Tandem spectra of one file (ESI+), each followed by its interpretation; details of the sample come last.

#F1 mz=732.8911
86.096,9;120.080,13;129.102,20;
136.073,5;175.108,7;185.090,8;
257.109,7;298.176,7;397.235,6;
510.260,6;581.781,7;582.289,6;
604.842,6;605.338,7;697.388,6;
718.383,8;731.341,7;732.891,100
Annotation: Unassigned. Observed at 204 s.

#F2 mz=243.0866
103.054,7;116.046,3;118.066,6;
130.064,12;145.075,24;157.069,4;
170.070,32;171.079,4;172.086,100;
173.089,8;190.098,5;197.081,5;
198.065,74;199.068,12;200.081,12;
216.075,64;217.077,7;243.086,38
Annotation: lumichrome, C12H10N4O2, [M+H]+, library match (level 2). SMILES Cc1cc2nc3[nH]c(=O)[nH]c(=O)c3nc2cc1C. Compound class: Organoheterocyclic compounds / Pteridines and derivatives. Observed at 211 s.
Assigned peaks: 243.086: C12H11N4O2+ (precursor); 216.075: C11H10N3O2+ (loss of HCN); 200.081: C11H10N3O+ (loss of HNCO); 198.065: C11H8N3O+ (loss of CH3NO); 197.081: C11H9N4+ (loss of CH2O2); 172.086: C10H10N3+ (loss of C2HNO2); 170.070: C10H8N3+ (loss of C2H3NO2); 145.075: C9H9N2+ (loss of C3H2N2O2); 130.064: C9H8N+ (loss of C3H3N3O2); 118.066: C8H8N+ (loss of C4H3N3O2); 103.054: C8H7+ (loss of C4H4N4O2)

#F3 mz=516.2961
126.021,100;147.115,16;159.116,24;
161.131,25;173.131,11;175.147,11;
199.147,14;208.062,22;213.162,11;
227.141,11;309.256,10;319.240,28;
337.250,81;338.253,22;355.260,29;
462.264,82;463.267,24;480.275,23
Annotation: C26H46NO7S+; most likely C26H45NO7S as [M+H]+. No structure assigned. Class: Steroids and steroid derivatives. (p = 0.99). Observed at 238 s.
Assigned peaks: 480.275: C26H42NO5S+ (loss of 2 H2O); 355.260: C24H35O2+ (loss of C2H11NO5S); 337.250: C24H33O+ (loss of C2H13NO6S); 319.240: C24H31+ (loss of C2H15NO7S); 309.256: C23H33+; 227.141: C16H19O+; 199.147: C15H19+; 175.147: C13H19+; 173.131: C13H17+; 161.131: C12H17+; 159.116: C12H15+; 126.021: C2H8NO3S+
Ranked candidates for C26H45NO7S [M+H]+: taurohyocholic acid, CC(CCC(=O)NCCS(=O)(=O)O)C1CCC2C3C(O)C(O)C4CC(O)CCC4(C)C3CCC12C, p=0.30; CC(CCC(=O)NCCS(=O)(=O)O)C1CCC2C3(O)CCC4CC(O)CCC4(C)C3CC(O)C12C, p=0.05; CC(CCC(=O)NCCS(=O)(=O)O)C1CCC2C3CC(O)C4CC(O)CCC4(C)C3CC(O)C12C, p=0.03; none of these, p=0.62

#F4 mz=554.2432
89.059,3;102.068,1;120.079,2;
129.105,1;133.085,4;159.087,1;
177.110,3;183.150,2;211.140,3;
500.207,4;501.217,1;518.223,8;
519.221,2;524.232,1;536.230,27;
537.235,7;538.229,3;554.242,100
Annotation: Formula C29H28FN9O2 ([M+H]+), rings plus double bonds: 20. No structure assigned. Observed at 239 s.
Assigned peaks: 554.242: C29H29FN9O2+ (precursor); 536.230: C29H27FN9O+ (loss of H2O); 524.232: C28H27FN9O+ (loss of CH2O); 519.221: C29H27N8O2+ (loss of H2FN); 518.223: C29H25FN9+ (loss of 2 H2O); 183.150: C10H19N2O+; 159.087: C5H11N4O2+; 120.079: C8H10N+

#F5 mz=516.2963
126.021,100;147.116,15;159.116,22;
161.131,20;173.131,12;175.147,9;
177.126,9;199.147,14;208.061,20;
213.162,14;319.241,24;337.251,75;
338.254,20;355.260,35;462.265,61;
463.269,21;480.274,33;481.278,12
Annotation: C26H46NO7S+; most likely C26H45NO7S as [M+H]+. No structure assigned. Class: Steroids and steroid derivatives. (p = 0.99). Observed at 241 s.
Assigned peaks: 480.274: C26H42NO5S+ (loss of 2 H2O); 462.265: C26H40NO4S+ (loss of 3 H2O); 355.260: C24H35O2+ (loss of C2H11NO5S); 337.251: C24H33O+ (loss of C2H13NO6S); 319.241: C24H31+ (loss of C2H15NO7S); 213.162: C16H21+; 208.061: C10H10NO4+; 199.147: C15H19+; 177.126: C12H17O+; 175.147: C13H19+; 173.131: C13H17+; 161.131: C12H17+; 159.116: C12H15+; 147.116: C11H15+; 126.021: C2H8NO3S+
Ranked candidates for C26H45NO7S [M+H]+: taurohyocholic acid, CC(CCC(=O)NCCS(=O)(=O)O)C1CCC2C3C(O)C(O)C4CC(O)CCC4(C)C3CCC12C, p=0.30; CC(CCC(=O)NCCS(=O)(=O)O)C1CCC2C3(O)CCC4CC(O)CCC4(C)C3CC(O)C12C, p=0.05; CC(CCC(=O)NCCS(=O)(=O)O)C1CCC2C3CC(O)C4CC(O)CCC4(C)C3CC(O)C12C, p=0.03; none of these, p=0.62

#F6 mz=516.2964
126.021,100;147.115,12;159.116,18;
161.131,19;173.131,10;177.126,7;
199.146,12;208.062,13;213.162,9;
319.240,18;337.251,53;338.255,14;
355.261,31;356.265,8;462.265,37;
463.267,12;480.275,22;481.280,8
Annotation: C26H46NO7S+; most likely C26H45NO7S as [M+H]+. No structure assigned. (p = 0.99). Observed at 242 s.
Assigned peaks: 480.275: C26H42NO5S+ (loss of 2 H2O); 462.265: C26H40NO4S+ (loss of 3 H2O); 355.261: C24H35O2+ (loss of C2H11NO5S); 337.251: C24H33O+ (loss of C2H13NO6S); 319.240: C24H31+ (loss of C2H15NO7S); 213.162: C16H21+; 208.062: C7H14NO4S+; 177.126: C12H17O+; 173.131: C13H17+; 161.131: C12H17+; 159.116: C12H15+; 147.115: C11H15+; 126.021: C2H8NO3S+
Ranked candidates for C26H45NO7S [M+H]+: taurohyocholic acid, CC(CCC(=O)NCCS(=O)(=O)O)C1CCC2C3C(O)C(O)C4CC(O)CCC4(C)C3CCC12C, p=0.30; CC(CCC(=O)NCCS(=O)(=O)O)C1CCC2C3(O)CCC4CC(O)CCC4(C)C3CC(O)C12C, p=0.05; CC(CCC(=O)NCCS(=O)(=O)O)C1CCC2C3CC(O)C4CC(O)CCC4(C)C3CC(O)C12C, p=0.03; none of these, p=0.62

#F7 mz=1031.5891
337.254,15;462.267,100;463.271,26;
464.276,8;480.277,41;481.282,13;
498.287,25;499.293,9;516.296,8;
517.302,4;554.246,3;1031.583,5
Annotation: The ion is C52H91N2O14S2+. Class: Steroids and steroid derivatives. (p = 1.00). Observed at 266 s.
Ranked candidates for C26H45NO7S [2M+H]+: Taurocholic acid, CC(CCC(=O)NCCS(=O)(=O)O)C1CCC2C3C(O)CC4CC(O)CCC4(C)C3CC(O)C12C, p=0.30; CC1CC(O)CC2CC(O)C3C(CC(O)C4(C)C(C(C)CCC(=O)NCCS(=O)(=O)O)CCC34)C12, p=0.03; none of these, p=0.67

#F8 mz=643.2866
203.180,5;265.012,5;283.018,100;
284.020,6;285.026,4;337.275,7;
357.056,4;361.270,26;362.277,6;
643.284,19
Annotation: [M+Na]+ of LPI 20:4, C29H49O12P. (p = 0.91). Observed at 363 s.
Assigned peaks: 643.284: C29H49NaO12P+ (precursor); 337.275: C21H37O3+; 283.018: C6H13NaO9P+; 203.180: C15H23+

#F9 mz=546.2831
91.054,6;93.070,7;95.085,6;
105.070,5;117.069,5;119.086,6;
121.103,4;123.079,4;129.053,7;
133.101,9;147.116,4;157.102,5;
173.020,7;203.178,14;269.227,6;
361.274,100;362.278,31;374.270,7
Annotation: The ion is C26H45NO9P+. Class: Glycerophospholipids. (p = 0.99). Observed at 365 s.
Assigned peaks: 374.270: C23H36NO3+ (loss of C3H9O6P); 361.274: C23H37O3+ (loss of C3H8NO6P); 269.227: C20H29+; 203.178: C15H23+; 173.020: C3H10O6P+; 157.102: C12H13+; 133.101: C10H13+; 129.053: C6H9O3+; 119.086: C9H11+; 117.069: C9H9+; 105.070: C8H9+; 95.085: C7H11+; 93.070: C7H9+; 91.054: C7H7+

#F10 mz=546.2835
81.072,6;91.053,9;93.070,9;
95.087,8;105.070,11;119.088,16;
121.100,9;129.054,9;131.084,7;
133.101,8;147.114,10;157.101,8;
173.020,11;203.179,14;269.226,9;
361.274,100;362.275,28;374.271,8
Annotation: The ion is C26H45NO9P+. Class: Glycerophospholipids. (p = 0.99). Observed at 367 s.
Assigned peaks: 374.271: C23H36NO3+ (loss of C3H9O6P); 361.274: C23H37O3+ (loss of C3H8NO6P); 269.226: C20H29+; 203.179: C15H23+; 173.020: C3H10O6P+; 157.101: C12H13+; 133.101: C10H13+; 129.054: C6H9O3+; 121.100: C9H13+; 105.070: C8H9+; 95.087: C7H11+; 93.070: C7H9+; 91.053: C7H7+

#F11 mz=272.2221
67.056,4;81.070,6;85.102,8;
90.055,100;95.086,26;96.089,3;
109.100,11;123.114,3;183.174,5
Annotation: Level 2: C15H29NO3 | [M+H]+ | CCCCCCCCCCCC(=O)NC(C)C(=O)O The spectrum does not separate it from N-Dodecanoyl-N-methylglycine. Observed at 383 s.
Assigned peaks: 183.174: C12H23O+ (loss of C3H7NO2); 109.100: C8H13+ (loss of C7H17NO3); 95.086: C7H11+ (loss of C8H19NO3); 90.055: C3H8NO2+ (loss of C12H22O); 85.102: C6H13+ (loss of C9H17NO3); 81.070: C6H9+ (loss of C9H21NO3)

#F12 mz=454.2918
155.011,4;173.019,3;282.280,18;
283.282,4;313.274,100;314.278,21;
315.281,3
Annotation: [M+H]+ of LPE 16:0, C21H44NO7P (rule-based lipid annotation). Observed at 385 s.
Assigned peaks: 313.274: C19H37O3+ (loss of C2H8NO4P); 282.280: C18H36NO+ (loss of C3H9O6P)

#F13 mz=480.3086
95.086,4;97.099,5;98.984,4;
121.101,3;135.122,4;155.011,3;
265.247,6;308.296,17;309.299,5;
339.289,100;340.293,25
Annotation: Lipid: LPE 18:1 (C23H46NO7P, [M+H]+). Observed at 398 s.
Assigned peaks: 339.289: C21H39O3+ (loss of C2H8NO4P); 308.296: C20H38NO+ (loss of C3H9O6P)

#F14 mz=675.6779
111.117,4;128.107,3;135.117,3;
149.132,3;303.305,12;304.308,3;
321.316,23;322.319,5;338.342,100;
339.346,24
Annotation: The ion is C44H87N2O2+. Class: Fatty Acyls. (p = 0.99). Observed at 552 s.
Assigned peaks: 338.342: C22H44NO+; 321.316: C22H41O+; 303.305: C22H39+

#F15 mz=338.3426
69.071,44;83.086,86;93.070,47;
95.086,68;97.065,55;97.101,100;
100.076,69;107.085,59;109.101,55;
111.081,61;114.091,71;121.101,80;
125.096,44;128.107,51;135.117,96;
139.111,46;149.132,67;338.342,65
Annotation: FA 22:1 amide, C22H43NO, [M+H]+ (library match). The chain is known only by its carbons and double bonds. Observed at 553 s.
Assigned peaks: 338.342: C22H44NO+ (precursor); 149.132: C11H17+ (loss of C11H27NO); 139.111: C9H15O+ (loss of C13H29N); 135.117: C10H15+; 128.107: C7H14NO+; 125.096: C8H13O+; 121.101: C9H13+; 114.091: C6H12NO+; 111.081: C7H11O+; 109.101: C8H13+; 107.085: C8H11+; 100.076: C5H10NO+; 97.101: C7H13+; 97.065: C6H9O+; 95.086: C7H11+; 93.070: C7H9+; 83.086: C6H11+; 69.071: C5H9+

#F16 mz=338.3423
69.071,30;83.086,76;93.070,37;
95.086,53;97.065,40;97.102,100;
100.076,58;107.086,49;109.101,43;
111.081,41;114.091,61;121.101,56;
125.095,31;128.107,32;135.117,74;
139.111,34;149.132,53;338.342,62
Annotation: The ion is C22H44NO+. Class: Fatty Acyls. (p = 1.00). Observed at 555 s.
Assigned peaks: 338.342: C22H44NO+ (precursor); 149.132: C11H17+ (loss of C11H27NO); 139.111: C9H15O+ (loss of C13H29N); 135.117: C10H15+; 128.107: C7H14NO+; 125.095: C8H13O+; 121.101: C9H13+; 114.091: C6H12NO+; 111.081: C7H11O+; 109.101: C8H13+; 107.086: C8H11+; 100.076: C5H10NO+; 97.102: C7H13+; 97.065: C6H9O+; 95.086: C7H11+; 93.070: C7H9+; 83.086: C6H11+; 69.071: C5H9+

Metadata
Species: Mus musculus
Mass spectrometer: impact
Study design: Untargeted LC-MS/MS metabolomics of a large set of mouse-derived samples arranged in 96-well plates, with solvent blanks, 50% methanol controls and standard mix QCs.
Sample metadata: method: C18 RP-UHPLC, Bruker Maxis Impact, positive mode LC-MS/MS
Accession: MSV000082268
